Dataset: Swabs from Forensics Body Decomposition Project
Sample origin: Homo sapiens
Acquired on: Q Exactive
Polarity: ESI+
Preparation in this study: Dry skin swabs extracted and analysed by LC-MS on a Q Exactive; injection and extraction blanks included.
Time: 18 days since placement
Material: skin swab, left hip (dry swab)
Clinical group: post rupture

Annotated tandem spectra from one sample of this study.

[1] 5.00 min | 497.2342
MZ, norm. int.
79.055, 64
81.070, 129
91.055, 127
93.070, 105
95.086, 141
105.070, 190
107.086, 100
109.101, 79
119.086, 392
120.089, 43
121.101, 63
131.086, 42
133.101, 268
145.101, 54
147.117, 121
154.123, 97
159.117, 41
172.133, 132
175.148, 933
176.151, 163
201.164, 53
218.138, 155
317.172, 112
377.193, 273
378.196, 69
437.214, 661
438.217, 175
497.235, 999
C23H38NaO10+; most likely C23H38O10 as [M+Na]+. No structure assigned. This ion alone may not settle the call.

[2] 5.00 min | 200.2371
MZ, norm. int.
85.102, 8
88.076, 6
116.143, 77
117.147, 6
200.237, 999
Ion formula C13H30N+; adduct and structure open.

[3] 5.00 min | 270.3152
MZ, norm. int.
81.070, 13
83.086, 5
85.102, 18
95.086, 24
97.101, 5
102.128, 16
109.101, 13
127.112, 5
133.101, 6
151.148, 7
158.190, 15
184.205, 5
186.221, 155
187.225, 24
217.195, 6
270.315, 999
Peaks explained: 186.221 C12H28N+, 158.190 C10H24N+, 102.128 C6H16N+, 85.102 C6H13+. Ion formula C18H40N+; adduct and structure open.

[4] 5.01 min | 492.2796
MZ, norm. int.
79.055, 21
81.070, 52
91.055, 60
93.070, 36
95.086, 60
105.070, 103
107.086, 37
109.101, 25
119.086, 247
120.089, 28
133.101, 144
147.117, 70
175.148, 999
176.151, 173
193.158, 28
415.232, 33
Fragment formulas: 175.148 C13H19+, 119.086 C9H11+. C23H42NO10+; most likely C23H38O10 as [M+NH4]+. No structure assigned.

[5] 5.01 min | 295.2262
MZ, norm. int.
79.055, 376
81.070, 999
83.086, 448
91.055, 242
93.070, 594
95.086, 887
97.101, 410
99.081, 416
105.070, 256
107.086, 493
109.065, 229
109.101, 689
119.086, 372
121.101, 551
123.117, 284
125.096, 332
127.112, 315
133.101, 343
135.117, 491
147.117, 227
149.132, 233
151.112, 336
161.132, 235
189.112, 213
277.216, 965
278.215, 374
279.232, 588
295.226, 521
Ion formula C18H31O3+; adduct and structure open.

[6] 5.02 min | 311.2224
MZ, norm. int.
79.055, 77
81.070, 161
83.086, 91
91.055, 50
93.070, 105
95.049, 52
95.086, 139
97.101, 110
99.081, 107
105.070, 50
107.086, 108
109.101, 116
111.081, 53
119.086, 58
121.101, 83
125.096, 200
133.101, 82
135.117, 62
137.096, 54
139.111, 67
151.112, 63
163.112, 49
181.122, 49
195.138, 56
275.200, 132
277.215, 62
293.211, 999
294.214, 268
Main product ions: 293.211 C18H29O3+, 275.200 C18H27O2+, 95.086 C7H11+, 81.070 C6H9+. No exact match. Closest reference: FA 18:2;O ([M+H]+ 297.2424), shifted by +13.9793 (+O -H2). So [M+H]+ of C18H30O4. The formula is firmer than the structure.

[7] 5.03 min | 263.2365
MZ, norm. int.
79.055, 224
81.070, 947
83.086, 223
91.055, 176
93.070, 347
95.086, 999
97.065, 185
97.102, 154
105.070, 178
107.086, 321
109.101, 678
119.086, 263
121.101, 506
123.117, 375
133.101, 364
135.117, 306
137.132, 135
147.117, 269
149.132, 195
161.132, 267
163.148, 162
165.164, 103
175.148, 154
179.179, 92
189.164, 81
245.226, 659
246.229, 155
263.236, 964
Ion formula C18H31O+; adduct and structure open. Class: Fatty Acyls.

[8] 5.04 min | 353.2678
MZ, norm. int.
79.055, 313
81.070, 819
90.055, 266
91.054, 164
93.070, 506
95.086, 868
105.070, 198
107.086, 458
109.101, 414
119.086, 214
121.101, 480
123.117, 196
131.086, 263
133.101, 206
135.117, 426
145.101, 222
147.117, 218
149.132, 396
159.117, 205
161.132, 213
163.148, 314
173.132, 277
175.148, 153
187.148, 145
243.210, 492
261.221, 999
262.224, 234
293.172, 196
[M+H]+ of MG 18:3, C21H36O4.

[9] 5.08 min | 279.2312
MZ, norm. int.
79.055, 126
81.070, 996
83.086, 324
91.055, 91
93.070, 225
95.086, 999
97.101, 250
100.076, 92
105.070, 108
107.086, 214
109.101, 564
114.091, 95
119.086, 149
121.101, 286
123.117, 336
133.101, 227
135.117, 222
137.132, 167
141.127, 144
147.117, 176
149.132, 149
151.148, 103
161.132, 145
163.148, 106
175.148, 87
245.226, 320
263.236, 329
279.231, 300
Peaks explained: 123.117 C9H15+, 121.101 C9H13+, 109.101 C8H13+, 95.086 C7H11+, 83.086 C6H11+, 81.070 C6H9+. Ion formula C18H31O2+; adduct and structure open.

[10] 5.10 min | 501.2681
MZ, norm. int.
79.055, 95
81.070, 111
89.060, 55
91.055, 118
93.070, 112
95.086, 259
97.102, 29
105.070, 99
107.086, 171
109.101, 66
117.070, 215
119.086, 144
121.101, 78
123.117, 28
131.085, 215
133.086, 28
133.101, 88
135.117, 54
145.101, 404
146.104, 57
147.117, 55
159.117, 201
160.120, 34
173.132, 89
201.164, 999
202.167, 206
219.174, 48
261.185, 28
Peaks explained: 201.164 C15H21+, 145.101 C11H13+. Ion formula probably C25H41O10+.

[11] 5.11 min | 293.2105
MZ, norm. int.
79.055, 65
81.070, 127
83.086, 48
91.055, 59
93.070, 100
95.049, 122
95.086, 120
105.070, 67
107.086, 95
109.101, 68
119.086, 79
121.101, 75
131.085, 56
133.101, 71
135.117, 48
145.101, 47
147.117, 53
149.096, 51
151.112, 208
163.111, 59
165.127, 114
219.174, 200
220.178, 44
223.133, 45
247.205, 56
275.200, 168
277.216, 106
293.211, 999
Ion formula C18H29O3+; adduct and structure open.

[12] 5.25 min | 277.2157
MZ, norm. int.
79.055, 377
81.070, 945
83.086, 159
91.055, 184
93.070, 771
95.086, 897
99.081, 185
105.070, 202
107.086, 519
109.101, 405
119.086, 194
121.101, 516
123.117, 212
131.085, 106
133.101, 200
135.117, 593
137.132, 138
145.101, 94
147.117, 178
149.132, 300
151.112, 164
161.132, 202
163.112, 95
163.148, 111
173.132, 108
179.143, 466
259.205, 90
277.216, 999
Peaks explained: 135.117 C10H15+, 95.086 C7H11+, 93.070 C7H9+, 81.070 C6H9+. Ion formula C18H29O2+; adduct and structure open.
